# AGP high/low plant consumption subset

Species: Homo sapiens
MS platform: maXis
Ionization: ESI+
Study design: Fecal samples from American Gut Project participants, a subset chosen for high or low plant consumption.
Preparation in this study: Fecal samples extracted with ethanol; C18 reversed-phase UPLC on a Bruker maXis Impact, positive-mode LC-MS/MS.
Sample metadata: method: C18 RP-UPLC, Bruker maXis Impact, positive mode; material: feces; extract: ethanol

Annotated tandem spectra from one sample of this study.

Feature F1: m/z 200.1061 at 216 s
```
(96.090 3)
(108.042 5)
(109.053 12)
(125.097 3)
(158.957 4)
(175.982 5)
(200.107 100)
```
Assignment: Unassigned.

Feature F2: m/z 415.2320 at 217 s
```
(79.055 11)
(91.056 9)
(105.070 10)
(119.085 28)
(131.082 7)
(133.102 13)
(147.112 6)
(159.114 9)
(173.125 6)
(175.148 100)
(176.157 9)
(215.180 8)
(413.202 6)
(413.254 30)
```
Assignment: Composition C21H35O8+; not identified further. Confidence 0.91.
Annotated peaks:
- 175.148 C13H19+
- 119.085 C9H11+
- 105.070 C8H9+

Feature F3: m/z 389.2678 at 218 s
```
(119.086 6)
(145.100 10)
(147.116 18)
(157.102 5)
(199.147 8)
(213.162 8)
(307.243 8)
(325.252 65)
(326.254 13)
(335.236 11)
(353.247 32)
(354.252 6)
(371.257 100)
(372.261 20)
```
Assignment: Composition C24H37O4+; not identified further. Likely class: Steroids and steroid derivatives. Confidence 1.00.
Annotated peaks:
- 371.257 C24H35O3+ loss of H2O
- 353.247 C24H33O2+ loss of 2 H2O
- 335.236 C24H31O+ loss of 3 H2O
- 325.252 C23H33O+ loss of CH2O2 + H2O
- 213.162 C16H21+ loss of C8H16O4
- 199.147 C15H19+ loss of C9H18O4
- 147.116 C11H15+
- 145.100 C11H13+
- 119.086 C9H11+

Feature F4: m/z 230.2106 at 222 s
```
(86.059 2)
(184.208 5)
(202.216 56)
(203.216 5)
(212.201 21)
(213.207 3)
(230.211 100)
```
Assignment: Ion C13H28NO2+, likely [M+H]+ of C13H27NO2; structure open. Confidence 0.98.
Annotated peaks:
- 230.211 precursor
- 212.201 C13H26NO+ loss of H2O
- 202.216 C12H28NO+ loss of CO

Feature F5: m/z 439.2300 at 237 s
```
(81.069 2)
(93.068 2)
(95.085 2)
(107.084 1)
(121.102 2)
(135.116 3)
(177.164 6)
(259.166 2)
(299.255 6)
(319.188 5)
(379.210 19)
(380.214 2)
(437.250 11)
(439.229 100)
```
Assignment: Ion C21H36NaO8+, likely [M+Na]+ of C21H36O8; structure open. Confidence 0.99.
Annotated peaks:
- 439.229 precursor
- 379.210 C21H31O6+ loss of H5NaO2
- 299.255 C18H35O3+ loss of C3HNaO5
- 259.166 C15H24NaO2+ loss of C6H12O6
- 177.164 C13H21+
- 135.116 C10H15+
- 95.085 C7H11+
- 81.069 C6H9+

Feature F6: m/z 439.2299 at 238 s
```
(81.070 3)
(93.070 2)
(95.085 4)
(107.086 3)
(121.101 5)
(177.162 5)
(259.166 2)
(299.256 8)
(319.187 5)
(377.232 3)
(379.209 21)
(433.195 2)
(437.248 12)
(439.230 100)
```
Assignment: Ion C21H36NaO8+, likely [M+Na]+ of C21H36O8; structure open. Confidence 0.96.
Annotated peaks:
- 439.230 precursor
- 319.187 C17H28NaO4+ loss of C4H8O4
- 299.256 C18H35O3+ loss of C3HNaO5
- 259.166 C15H24NaO2+ loss of C6H12O6
- 121.101 C9H13+
- 107.086 C8H11+
- 95.085 C7H11+
- 93.070 C7H9+
- 81.070 C6H9+

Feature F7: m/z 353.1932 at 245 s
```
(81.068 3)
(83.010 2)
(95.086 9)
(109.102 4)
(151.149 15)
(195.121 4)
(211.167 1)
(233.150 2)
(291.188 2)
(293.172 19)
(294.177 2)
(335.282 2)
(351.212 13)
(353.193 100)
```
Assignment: Ion C17H30NaO6+, likely [M+Na]+ of C17H30O6; structure open. Confidence 0.98.
Chance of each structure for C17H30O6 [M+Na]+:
- (3,7-diacetyloxy-2,8-dimethylnonan-5-yl) acetate, CC(=O)OC(CC(OC(C)=O)C(C)C)CC(OC(C)=O)C(C)C, p=0.11
- 2,2-bis(acetyloxymethyl)nonyl acetate, CCCCCCCC(COC(C)=O)(COC(C)=O)COC(C)=O, p=0.11
- something else, p=0.78
Annotated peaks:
- 353.193 precursor
- 293.172 C15H26NaO4+ loss of C2H4O2
- 233.150 C13H22NaO2+ loss of C4H8O4
- 211.167 C11H24NaO2+ loss of C6H6O4
- 195.121 C8H19O5+ loss of C9H11NaO
- 109.102 C8H13+
- 95.086 C7H11+
- 83.010 C2H4NaO2+

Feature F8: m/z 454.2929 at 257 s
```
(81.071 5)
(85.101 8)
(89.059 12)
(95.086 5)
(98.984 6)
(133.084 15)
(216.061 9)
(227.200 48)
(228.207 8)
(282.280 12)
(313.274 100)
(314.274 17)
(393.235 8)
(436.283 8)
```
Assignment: Level 3: LPE 16:0 | C21H44NO7P | [M+H]+.
Annotated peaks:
- 227.200 C14H27O2+
- 216.061 C5H15NO6P+
- 98.984 H4O4P+
- 95.086 C7H11+
- 89.059 C4H9O2+
- 85.101 C6H13+

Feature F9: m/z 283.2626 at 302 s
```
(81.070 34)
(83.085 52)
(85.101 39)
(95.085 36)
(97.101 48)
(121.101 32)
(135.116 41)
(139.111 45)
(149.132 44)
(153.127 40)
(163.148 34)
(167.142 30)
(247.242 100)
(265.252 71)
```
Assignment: Composition C18H35O2+; not identified further. Confidence 1.00.
Annotated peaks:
- 265.252 C18H33O+ loss of H2O
- 247.242 C18H31+ loss of 2 H2O
- 167.142 C11H19O+ loss of C7H16O
- 153.127 C10H17O+ loss of C8H18O
- 149.132 C11H17+ loss of C7H18O2
- 139.111 C9H15O+ loss of C9H20O
- 135.116 C10H15+ loss of C8H20O2
- 121.101 C9H13+ loss of C9H22O2
- 97.101 C7H13+ loss of C11H22O2
- 95.085 C7H11+ loss of C11H24O2
- 85.101 C6H13+ loss of C12H22O2
- 83.085 C6H11+
- 81.070 C6H9+

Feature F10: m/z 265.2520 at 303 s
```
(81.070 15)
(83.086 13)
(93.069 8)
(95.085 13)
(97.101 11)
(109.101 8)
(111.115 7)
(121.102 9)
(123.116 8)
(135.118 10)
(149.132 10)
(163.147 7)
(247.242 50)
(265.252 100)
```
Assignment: Composition C18H33O+; not identified further. Likely class: Fatty Acyls. Confidence 1.00.
Annotated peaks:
- 265.252 precursor
- 247.242 C18H31+ loss of H2O
- 163.147 C12H19+ loss of C6H14O
- 149.132 C11H17+ loss of C7H16O
- 123.116 C9H15+ loss of C9H18O
- 109.101 C8H13+ loss of C10H20O
- 97.101 C7H13+ loss of C11H20O
- 95.085 C7H11+ loss of C11H22O
- 93.069 C7H9+ loss of C11H24O
- 83.086 C6H11+ loss of C12H22O
- 81.070 C6H9+ loss of C12H24O

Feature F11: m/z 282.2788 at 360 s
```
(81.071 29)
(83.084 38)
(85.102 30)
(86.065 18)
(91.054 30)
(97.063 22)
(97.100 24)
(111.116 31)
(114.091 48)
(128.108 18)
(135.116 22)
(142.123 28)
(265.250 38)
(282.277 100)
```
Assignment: Composition C18H36NO+; not identified further. Confidence 1.00.
Annotated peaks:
- 282.277 precursor
- 265.250 C18H33O+ loss of NH3
- 142.123 C8H16NO+ loss of C10H20
- 135.116 C10H15+ loss of C8H21NO
- 114.091 C6H12NO+ loss of C12H24
- 111.116 C8H15+ loss of C10H21NO
- 97.100 C7H13+ loss of C11H23NO
- 91.054 C7H7+ loss of C11H29NO
- 85.102 C6H13+ loss of C12H23NO

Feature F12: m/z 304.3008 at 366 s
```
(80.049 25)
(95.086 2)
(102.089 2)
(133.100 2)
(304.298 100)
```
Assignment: Composition C21H38N+; not identified further. Likely class: Pyridines and derivatives. Confidence 0.92.
Annotated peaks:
- 304.298 precursor
- 133.100 C10H13+ loss of C11H25N
- 95.086 C7H11+
- 80.049 C5H6N+

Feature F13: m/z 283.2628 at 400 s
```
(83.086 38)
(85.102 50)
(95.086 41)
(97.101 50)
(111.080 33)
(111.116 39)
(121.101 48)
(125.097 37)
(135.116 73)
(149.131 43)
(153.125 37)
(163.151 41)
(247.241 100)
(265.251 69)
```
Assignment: Composition C18H35O2+; not identified further. Possibly formed in the source. Confidence 1.00.
Annotated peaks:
- 265.251 C18H33O+ loss of H2O
- 247.241 C18H31+ loss of 2 H2O
- 149.131 C11H17+ loss of C7H18O2
- 135.116 C10H15+ loss of C8H20O2
- 121.101 C9H13+ loss of C9H22O2
- 111.116 C8H15+ loss of C10H20O2
- 111.080 C7H11O+ loss of C11H24O
- 97.101 C7H13+ loss of C11H22O2
- 95.086 C7H11+ loss of C11H24O2
- 85.102 C6H13+ loss of C12H22O2
- 83.086 C6H11+

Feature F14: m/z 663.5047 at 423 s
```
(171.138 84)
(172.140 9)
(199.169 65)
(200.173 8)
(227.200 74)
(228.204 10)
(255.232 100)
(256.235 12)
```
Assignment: Composition C36H71O10+; not identified further. Another ion of the same compound would help confirm this. Confidence 0.94.
Annotated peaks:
- 255.232 C16H31O2+
- 227.200 C14H27O2+
- 199.169 C12H23O2+
- 171.138 C10H19O2+

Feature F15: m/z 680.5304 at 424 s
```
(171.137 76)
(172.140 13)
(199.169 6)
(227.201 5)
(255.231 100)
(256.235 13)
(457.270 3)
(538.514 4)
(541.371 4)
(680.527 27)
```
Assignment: Ion C36H74NO10+, likely [M+NH4]+ of C36H70O10; structure open. Confidence 0.97.
Chance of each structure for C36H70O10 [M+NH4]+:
- CCCCCCCCCCCCCC(=O)OCCOCCOCCOCCOCCOCCOCCOC(=O)CCCCCCC (in silico), p=0.20
- something else, p=0.80
Annotated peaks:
- 680.527 precursor
- 255.231 C16H31O2+
- 199.169 C12H23O2+
- 171.137 C10H19O2+

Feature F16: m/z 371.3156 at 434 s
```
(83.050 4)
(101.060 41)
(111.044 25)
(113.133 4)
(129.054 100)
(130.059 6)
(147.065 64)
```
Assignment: C22H42O4, [M+H]+: Di(2-ethylhexyl) adipate or an isomer (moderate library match). C(CCCC(=O)OCC(CC)CCCC)C(=O)OCC(CC)CCCC. Compound class: Fatty Acyls.
Annotated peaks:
- 147.065 C6H11O4+
- 129.054 C6H9O3+
- 111.044 C6H7O2+
- 101.060 C5H9O2+

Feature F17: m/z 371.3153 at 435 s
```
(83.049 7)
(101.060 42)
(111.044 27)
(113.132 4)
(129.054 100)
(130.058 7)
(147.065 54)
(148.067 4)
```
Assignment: Level 3: C22H42O4 | [M+H]+ | Di(2-ethylhexyl) adipate or isomer | C(C)C(CCCC)COC(=O)CCCCC(=O)OCC(CC)CCCC. Class: Lipids and lipid-like molecules / Fatty Acyls.
Annotated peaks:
- 147.065 C6H11O4+
- 129.054 C6H9O3+
- 111.044 C6H7O2+
- 101.060 C5H9O2+
- 83.049 C5H7O+

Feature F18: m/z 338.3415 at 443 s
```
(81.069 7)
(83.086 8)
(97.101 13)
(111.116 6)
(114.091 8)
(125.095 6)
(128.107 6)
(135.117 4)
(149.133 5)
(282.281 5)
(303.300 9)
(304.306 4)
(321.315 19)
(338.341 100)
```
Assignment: Ion C22H44NO+, likely [M+H]+ of C22H43NO; structure open. Likely class: Fatty Acyls. Confidence 0.96.
Annotated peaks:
- 338.341 precursor
- 321.315 C22H41O+ loss of NH3
- 149.133 C11H17+ loss of C11H27NO
- 128.107 C7H14NO+
- 125.095 C8H13O+
- 114.091 C6H12NO+
- 111.116 C8H15+
- 97.101 C7H13+
- 83.086 C6H11+
- 81.069 C6H9+

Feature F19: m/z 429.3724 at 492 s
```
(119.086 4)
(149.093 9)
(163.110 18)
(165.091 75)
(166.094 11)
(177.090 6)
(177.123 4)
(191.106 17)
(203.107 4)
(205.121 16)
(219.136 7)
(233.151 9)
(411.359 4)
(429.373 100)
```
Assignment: Composition C29H49O2+; not identified further. Likely class: Prenol lipids. Confidence 0.98.
Annotated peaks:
- 429.373 precursor
- 411.359 C29H47O+ loss of H2O
- 233.151 C15H21O2+ loss of C14H28
- 219.136 C14H19O2+
- 205.121 C13H17O2+
- 203.107 C13H15O2+
- 191.106 C12H15O2+
- 177.090 C11H13O2+
- 165.091 C10H13O2+
- 163.110 C11H15O+
- 119.086 C9H11+

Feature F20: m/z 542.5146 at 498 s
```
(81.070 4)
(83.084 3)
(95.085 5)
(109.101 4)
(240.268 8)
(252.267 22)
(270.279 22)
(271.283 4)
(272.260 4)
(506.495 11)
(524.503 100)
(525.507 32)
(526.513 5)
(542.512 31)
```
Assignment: Ion C33H68NO4+, likely [M+H]+ of C33H67NO4; structure open. Likely class: Sphingolipids. Confidence 0.99.
Annotated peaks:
- 542.512 precursor
- 524.503 C33H66NO3+ loss of H2O
- 270.279 C17H36NO+
- 252.267 C17H34N+
- 240.268 C16H34N+
- 95.085 C7H11+

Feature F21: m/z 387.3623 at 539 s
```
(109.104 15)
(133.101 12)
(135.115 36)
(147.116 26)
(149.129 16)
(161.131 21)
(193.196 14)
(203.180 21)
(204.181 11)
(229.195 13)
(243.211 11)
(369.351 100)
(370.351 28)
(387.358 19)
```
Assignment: Composition C27H47O+; not identified further. Confidence 1.00.
Annotated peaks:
- 387.358 precursor
- 369.351 C27H45+ loss of H2O
- 229.195 C17H25+ loss of C10H22O
- 203.180 C15H23+ loss of C12H24O
- 161.131 C12H17+
- 147.116 C11H15+
- 135.115 C10H15+
- 133.101 C10H13+

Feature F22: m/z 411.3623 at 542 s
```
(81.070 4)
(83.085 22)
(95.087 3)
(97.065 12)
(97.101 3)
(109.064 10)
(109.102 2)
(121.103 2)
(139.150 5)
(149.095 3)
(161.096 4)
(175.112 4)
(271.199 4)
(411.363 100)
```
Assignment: Ion C29H47O+, likely [M+H]+ of C29H46O; structure open. Likely class: Steroids and steroid derivatives. Confidence 0.94.
Chance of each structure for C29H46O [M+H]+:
- Stigmasta-4,22-dien-3-one, CCC(C=CC(C)C1CCC2C3CCC4=CC(=O)CCC4(C)C3CCC12C)C(C)C, p=0.49
- C=C(C)C(C)(C)CCC(C)C1CCC2C3CCC4=CC(=O)CCC4(C)C3CCC12C, p=0.04
- CCC(=CCC(C)C)C(C)C1CCC2C3CCC4=CC(=O)CCC4(C)C3CCC12C, p=0.04
- something else, p=0.43
Annotated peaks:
- 411.363 precursor
- 175.112 C12H15O+
- 161.096 C11H13O+
- 149.095 C10H13O+
- 109.064 C7H9O+
- 97.101 C7H13+
- 97.065 C6H9O+
- 83.085 C6H11+
- 81.070 C6H9+

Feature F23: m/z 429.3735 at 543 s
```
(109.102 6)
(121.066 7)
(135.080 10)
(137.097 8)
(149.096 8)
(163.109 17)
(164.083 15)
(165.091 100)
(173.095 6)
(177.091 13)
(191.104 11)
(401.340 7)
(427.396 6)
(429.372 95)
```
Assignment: Composition C29H49O2+; not identified further. Confidence 0.98.
Annotated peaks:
- 429.372 precursor
- 401.340 C27H45O2+ loss of C2H4
- 177.091 C11H13O2+
- 173.095 C12H13O+
- 165.091 C10H13O2+
- 164.083 C10H12O2+•
- 149.096 C10H13O+
- 135.080 C9H11O+

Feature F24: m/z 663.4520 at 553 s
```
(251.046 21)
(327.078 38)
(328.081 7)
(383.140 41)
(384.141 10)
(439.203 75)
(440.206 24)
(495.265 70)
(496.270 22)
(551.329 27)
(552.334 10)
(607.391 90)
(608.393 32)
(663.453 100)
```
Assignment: C42H63O4P, seen as [M+H]+. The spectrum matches Tris(2,4-di-tert-butylphenyl)phosphate, CC(C)(C)c1ccc(OP(=O)(Oc2ccc(C(C)(C)C)cc2C(C)(C)C)Oc2ccc(C(C)(C)C)cc2C(C)(C)C)c(C(C)(C)C)c1 (MSI level 2). Belongs to Organic acids and derivatives > Organic phosphoric acids and derivatives.
Annotated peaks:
- 663.453 precursor
- 607.391 C38H56O4P+ loss of C4H8
- 551.329 C34H48O4P+ loss of C8H16
- 495.265 C30H40O4P+ loss of C12H24
- 439.203 C26H32O4P+
- 383.140 C22H24O4P+
